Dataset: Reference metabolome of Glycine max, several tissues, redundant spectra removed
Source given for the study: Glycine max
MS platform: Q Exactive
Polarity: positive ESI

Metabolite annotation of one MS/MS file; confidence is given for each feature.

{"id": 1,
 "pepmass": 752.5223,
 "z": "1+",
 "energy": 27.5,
 "peaks": [[60.0810, 9, "C3H10N+"], [71.0730, 6], [86.0963, 56, "C5H12N+"], [98.9840, 4, "H4O4P+"], [104.1069, 4, "C5H14NO+"], [124.9996, 38, "C2H6O4P+"], [184.0730, 100, "C5H15NO4P+"], [752.5226, 6, "C42H75NO8P+ precursor"]]}
[M+H]+ of PC 34:5, C42H74NO8P (rule-based lipid annotation). Sum composition; the individual chains are not resolved.

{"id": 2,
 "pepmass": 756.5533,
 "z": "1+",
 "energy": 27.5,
 "peaks": [[60.0810, 9, "C3H10N+"], [71.0729, 4], [86.0963, 49, "C5H12N+"], [98.9839, 5, "H4O4P+"], [104.1069, 3], [124.9997, 35, "C2H6O4P+"], [184.0731, 100, "C5H15NO4P+"], [738.5048, 4], [756.5471, 2, "C42H79NO8P+ precursor"]]}
[M+H]+ of PC 34:3, C42H78NO8P (rule-based lipid annotation). Sum composition; the individual chains are not resolved.

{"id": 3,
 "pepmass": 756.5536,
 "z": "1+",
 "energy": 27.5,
 "peaks": [[60.0810, 9, "C3H10N+"], [71.0729, 5], [86.0963, 51, "C5H12N+"], [98.9839, 5, "H4O4P+"], [104.1067, 3], [124.9997, 35, "C2H6O4P+"], [184.0731, 100, "C5H15NO4P+"], [756.5596, 4, "C42H79NO8P+ precursor"]]}
phosphatidylcholine; PC 34:3; C42H78NO8P; [M+H]+. Only the total of carbons and double bonds is known.

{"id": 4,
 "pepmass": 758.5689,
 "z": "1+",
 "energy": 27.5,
 "peaks": [[60.0810, 10, "C3H10N+"], [71.0729, 5], [86.0963, 51, "C5H12N+"], [98.9840, 5, "H4O4P+"], [104.1068, 4], [124.9996, 36, "C2H6O4P+"], [184.0731, 100, "C5H15NO4P+"], [758.5696, 6, "C42H81NO8P+ precursor"]]}
[M+H]+ of PC 34:2, C42H80NO8P (rule-based lipid annotation).

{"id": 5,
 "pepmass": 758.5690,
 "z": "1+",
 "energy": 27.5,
 "peaks": [[60.0810, 9, "C3H10N+"], [71.0729, 5], [86.0963, 47, "C5H12N+"], [98.9839, 4, "H4O4P+"], [104.1069, 3], [124.9996, 34, "C2H6O4P+"], [184.0731, 100, "C5H15NO4P+"], [758.5685, 7, "C42H81NO8P+ precursor"]]}
PC 34:2, C42H80NO8P, [M+H]+; phosphatidylcholine by its class-specific fragments.

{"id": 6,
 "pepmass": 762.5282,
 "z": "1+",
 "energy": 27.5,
 "peaks": [[57.0700, 2], [60.0809, 10, "C3H10N+"], [67.0544, 5, "C5H7+"], [71.0729, 5], [79.0540, 2], [81.0695, 4], [86.0963, 51, "C5H12N+"], [95.0854, 3], [98.9839, 4, "H4O4P+"], [104.1065, 4, "C5H14NO+"], [124.9996, 37, "C2H6O4P+"], [184.0730, 100, "C5H15NO4P+"], [651.4561, 4], [762.5317, 7, "C40H77NO10P+ precursor"]]}
C40H77NO10P+; most likely C40H76NO10P as [M+H]+. No structure assigned. Likely class: Glycerophospholipids. Confidence 0.93.

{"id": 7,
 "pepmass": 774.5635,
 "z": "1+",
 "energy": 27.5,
 "peaks": [[60.0809, 8, "C3H10N+"], [71.0728, 4], [86.0962, 45, "C5H12N+"], [98.9839, 4], [104.1067, 4], [124.9995, 31, "C2H6O4P+"], [184.0730, 100, "C5H15NO4P+"], [756.5494, 2], [774.5622, 6, "C42H81NO9P+ precursor"]]}
The ion is C42H81NO9P+. Likely class: Glycerophospholipids. Confidence 0.95.

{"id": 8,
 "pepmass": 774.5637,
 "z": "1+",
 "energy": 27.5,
 "peaks": [[60.0809, 9, "C3H10N+"], [71.0729, 5], [86.0962, 51, "C5H12N+"], [98.9838, 4, "H4O4P+"], [104.1068, 3], [124.9996, 32, "C2H6O4P+"], [184.0729, 100, "C5H15NO4P+"], [774.5651, 10, "C42H81NO9P+ precursor"]]}
The ion is C42H81NO9P+. Likely class: Glycerophospholipids. Confidence 0.95.

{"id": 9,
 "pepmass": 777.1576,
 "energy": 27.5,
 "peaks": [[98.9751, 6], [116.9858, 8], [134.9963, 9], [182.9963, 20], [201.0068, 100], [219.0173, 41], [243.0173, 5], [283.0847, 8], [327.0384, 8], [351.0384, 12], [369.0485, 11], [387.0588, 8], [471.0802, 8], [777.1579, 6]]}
No annotation.

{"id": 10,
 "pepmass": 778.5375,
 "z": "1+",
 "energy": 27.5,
 "peaks": [[60.0810, 10, "C3H10N+"], [71.0729, 5], [86.0963, 53, "C5H12N+"], [98.9839, 5, "H4O4P+"], [104.1067, 3], [124.9997, 38, "C2H6O4P+"], [184.0731, 100, "C5H15NO4P+"], [778.5383, 5, "C44H77NO8P+ precursor"]]}
phosphatidylcholine; PC 36:6; C44H76NO8P; [M+H]+.

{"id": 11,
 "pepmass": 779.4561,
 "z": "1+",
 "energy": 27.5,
 "peaks": [[81.0697, 27, "C6H9+"], [85.0283, 47, "C4H5O2+"], [95.0126, 42, "C5H3O2+"], [95.0853, 73, "C7H11+"], [107.0854, 50, "C8H11+"], [109.1010, 59, "C8H13+"], [119.0853, 39, "C9H11+"], [121.1009, 41, "C9H13+"], [133.1008, 38, "C10H13+"], [135.1163, 26, "C10H15+"], [141.0179, 100, "C6H5O4+"], [147.1166, 25, "C11H15+"], [405.3508, 25, "C30H45+"], [423.3617, 89, "C30H47O+"]]}
The ion is C42H67O13+. Confidence 0.99.

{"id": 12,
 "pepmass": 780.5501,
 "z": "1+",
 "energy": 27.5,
 "peaks": [[55.0546, 13, "C4H7+"], [57.0701, 28, "C4H9+"], [67.0543, 46, "C5H7+"], [69.0699, 14, "C5H9+"], [71.0729, 21], [71.0855, 18, "C5H11+"], [79.0539, 12, "C6H7+"], [81.0697, 38, "C6H9+"], [86.0963, 98, "C5H12N+"], [95.0853, 30, "C7H11+"], [146.9815, 100, "C2H5NaO4P+"], [597.4839, 55], [721.4768, 77, "C39H71NaO8P+ (loss of C3H9N)"], [780.5496, 96, "C42H80NNaO8P+ precursor"]]}
C42H80NNaO8P+; most likely C42H80NO8P as [M+Na]+. No structure assigned. Likely class: Glycerophospholipids. Confidence 0.90.
